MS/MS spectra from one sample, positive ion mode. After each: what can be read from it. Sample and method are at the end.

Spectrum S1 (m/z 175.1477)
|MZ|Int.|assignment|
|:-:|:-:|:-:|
|55.0546|15|C4H7+|
|67.0545|32|C5H7+|
|69.0701|18|C5H9+|
|79.0542|50|C6H7+ loss of C7H12|
|81.0699|228|C6H9+ loss of C7H10|
|82.0734|8||
|83.0856|32|C6H11+ loss of C7H8|
|91.0541|102|C7H7+ loss of C6H12|
|93.0698|261|C7H9+ loss of C6H10|
|94.0731|9||
|95.0854|183|C7H11+ loss of C6H8|
|96.0889|5||
|105.0697|222|C8H9+ loss of C5H10|
|107.0854|135|C8H11+ loss of C5H8|
|109.1009|28|C8H13+ loss of C5H6|
|119.0854|369|C9H11+ loss of C4H8|
|120.0889|15||
|131.0855|8||
|133.1010|298|C10H13+ loss of C3H6|
|134.1044|15||
|147.1166|208|C11H15+ loss of C2H4|
|148.1201|13||
|151.9376|18||
|157.1014|27||
|173.1324|7||
|175.1479|999|C13H19+ (precursor)|
Assignment: Ion formula C13H19+; adduct and structure open. Estimated probability 1.00. RT 306 s.

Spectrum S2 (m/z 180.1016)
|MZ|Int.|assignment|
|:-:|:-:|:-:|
|56.9651|14||
|93.0698|8|C7H9+ loss of C3H5NO2|
|97.9912|6||
|107.0728|6||
|108.0808|6||
|110.0963|31|C7H12N+ loss of C3H2O2|
|116.9718|12||
|119.0853|8|C9H11+ loss of CH3NO2|
|120.0806|143|C8H10N+ loss of C2H4O2|
|121.0884|98|C8H11N+•|
|121.1010|37|C9H13+ loss of CHNO2|
|134.0962|23|C9H12N+ loss of CH2O2|
|135.1039|6||
|136.1119|36|C9H14N+ loss of CO2|
|138.0911|161|C8H12NO+ loss of C2H2O|
|139.0944|6||
|156.9692|6||
|162.0911|59|C10H12NO+ loss of H2O|
|163.1114|8||
|180.1017|999|C10H14NO2+ (precursor)|
Assignment: Ion formula C10H14NO2+; adduct and structure open. Estimated probability 0.99. RT 308 s.

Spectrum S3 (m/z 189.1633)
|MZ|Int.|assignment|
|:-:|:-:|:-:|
|52.9816|37||
|81.0701|101|C6H9+|
|95.0857|186|C7H11+ loss of C7H10|
|105.0699|105|C8H9+ loss of C6H12|
|107.0856|193|C8H11+ loss of C6H10|
|108.0125|53||
|119.0851|83|C9H11+ loss of C5H10|
|121.1012|47|C9H13+ loss of C5H8|
|133.1012|276|C10H13+ loss of C4H8|
|147.1171|97|C11H15+ loss of C3H6|
|149.0237|103||
|157.0366|45||
|189.1636|999|C14H21+ (precursor)|
Assignment: Ion formula C14H21+; adduct and structure open. Estimated probability 1.00. RT 320 s.

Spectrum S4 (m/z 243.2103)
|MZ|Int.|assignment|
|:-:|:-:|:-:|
|67.0548|31|C5H7+|
|81.0701|68|C6H9+|
|91.0547|41|C7H7+|
|95.0856|159|C7H11+|
|103.0953|29||
|105.0701|42|C8H9+|
|107.0856|46|C8H11+|
|109.1011|66|C8H13+|
|119.0864|40||
|121.1016|57|C9H13+|
|133.1012|57|C10H13+|
|135.1171|72|C10H15+|
|145.1010|62|C11H13+ loss of C7H14|
|147.1174|200|C11H15+ loss of C7H12|
|149.1325|82|C11H17+ loss of C7H10|
|159.1173|69|C12H15+ loss of C6H12|
|161.1331|66|C12H17+ loss of C6H10|
|164.8873|31||
|166.9707|32||
|171.9027|33||
|173.1332|58|C13H17+ loss of C5H10|
|180.9963|32||
|187.1487|129|C14H19+ loss of C4H8|
|243.2102|999|C18H27+ (precursor)|
Assignment: Ion formula C18H27+; adduct and structure open. Estimated probability 1.00. RT 320 s.

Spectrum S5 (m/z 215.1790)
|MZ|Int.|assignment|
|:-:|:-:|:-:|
|79.0591|32||
|84.9599|67||
|95.0856|60|C7H11+|
|107.0855|68|C8H11+|
|121.1011|62|C9H13+ loss of C7H10|
|131.0856|36|C10H11+ loss of C6H12|
|133.1014|186|C10H13+ loss of C6H10|
|145.1014|150|C11H13+ loss of C5H10|
|147.1173|42|C11H15+ loss of C5H8|
|151.9378|165||
|159.1172|179|C12H15+ loss of C4H8|
|172.0896|39||
|173.1323|35|C13H17+ loss of C3H6|
|176.9393|42||
|215.1793|999|C16H23+ (precursor)|
Assignment: Ion formula C16H23+; adduct and structure open. Estimated probability 0.93. RT 321 s.

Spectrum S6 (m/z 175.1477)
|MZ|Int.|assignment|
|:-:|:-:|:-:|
|54.0115|27||
|80.0287|33||
|81.0702|201|C6H9+ loss of C7H10|
|91.0541|37|C7H7+ loss of C6H12|
|93.0701|134|C7H9+ loss of C6H10|
|95.0859|80|C7H11+ loss of C6H8|
|105.0701|138|C8H9+ loss of C5H10|
|107.0857|68|C8H11+ loss of C5H8|
|119.0854|317|C9H11+ loss of C4H8|
|133.1013|229|C10H13+ loss of C3H6|
|135.8541|34||
|147.1171|181|C11H15+ loss of C2H4|
|151.9263|37||
|151.9384|184||
|175.1478|999|C13H19+ (precursor)|
Assignment: Ion formula C13H19+; adduct and structure open. Estimated probability 1.00. RT 322 s.

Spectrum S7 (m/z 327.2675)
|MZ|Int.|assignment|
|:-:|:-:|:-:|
|107.0853|82|C8H11+|
|109.1017|62|C8H13+|
|133.8482|55||
|145.1011|71|C11H13+|
|147.1167|88|C11H15+|
|149.1325|81|C11H17+|
|159.1165|76|C12H15+|
|161.1324|130|C12H17+|
|175.1486|55|C13H19+|
|201.1637|249|C15H21+|
|215.1791|440|C16H23+|
|227.1804|97||
|309.2577|464|C23H33+ loss of H2O|
|327.2684|999|C23H35O+ (precursor)|
Assignment: Ion formula C23H35O+; adduct and structure open. Estimated probability 0.98. RT 324 s.
Ranked candidates: C=C1C=CCC23CCC4C(CCC5CC(O)CCC54C)C2CCC13 as [M+H]+ (17%) | C#CC(C)C1CCC2C3CC=C4CC(O)CCC4(C)C3CCC12C as [M+H]+ (9%) | CC1CC(O)CC2CCC3=C4CCC5CCCCC5C4=CCC3C12 as [M+H]+ (5%) | C=C=CC(O)C1CCC2C3CCC4CC(O)CCC4(C)C3CCC12C as [M+H-H2O]+ (4%) | something else (65%)

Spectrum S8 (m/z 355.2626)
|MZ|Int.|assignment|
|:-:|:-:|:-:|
|81.0700|85||
|93.0699|50||
|95.0853|58|C7H11+|
|105.0698|43|C8H9+|
|107.0854|85|C8H11+|
|109.1010|78|C8H13+|
|119.0853|47|C9H11+|
|121.1010|68|C9H13+|
|133.1008|51|C10H13+|
|135.1164|47|C10H15+|
|145.1010|611|C11H13+|
|147.1167|95|C11H15+|
|149.1323|245|C11H17+|
|159.1169|87|C12H15+|
|161.1323|75|C12H17+|
|173.1327|42|C13H17+|
|185.1321|42|C14H17+|
|199.1478|139|C15H19+|
|201.1637|75|C15H21+|
|213.1632|91|C16H21+|
|215.1795|93|C16H23+|
|227.1785|50|C17H23+|
|245.1538|70|C16H21O2+|
|259.1687|52|C17H23O2+ loss of C7H12|
|309.2567|999|C23H33+ loss of CH2O2|
|310.2603|160||
|337.2518|152|C24H33O+ loss of H2O|
|355.2626|900|C24H35O2+ (precursor)|
Assignment: Neutral formula C24H38O4 ([M+H-2H2O]+); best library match 12-Ketolithocholic acid, SMILES CC(CCC(=O)O)C1CCC2C3CCC4CC(O)CCC4(C)C3CC(=O)C12C. The spectrum does not separate it from CC(C=CC(=O)O)C1CCC2C3CCC4CC(O)CCC4(C)C3CC(O)C12C. RT 328 s.

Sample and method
Organism: Rattus
Instrument: Q Exactive
Preparation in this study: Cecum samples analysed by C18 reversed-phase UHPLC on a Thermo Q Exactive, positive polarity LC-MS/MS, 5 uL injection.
Material: cecum
Method: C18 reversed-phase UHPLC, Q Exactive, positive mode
Dataset: SEED - Rat Cecum
Tags: SEED, CMI, rat, cecum
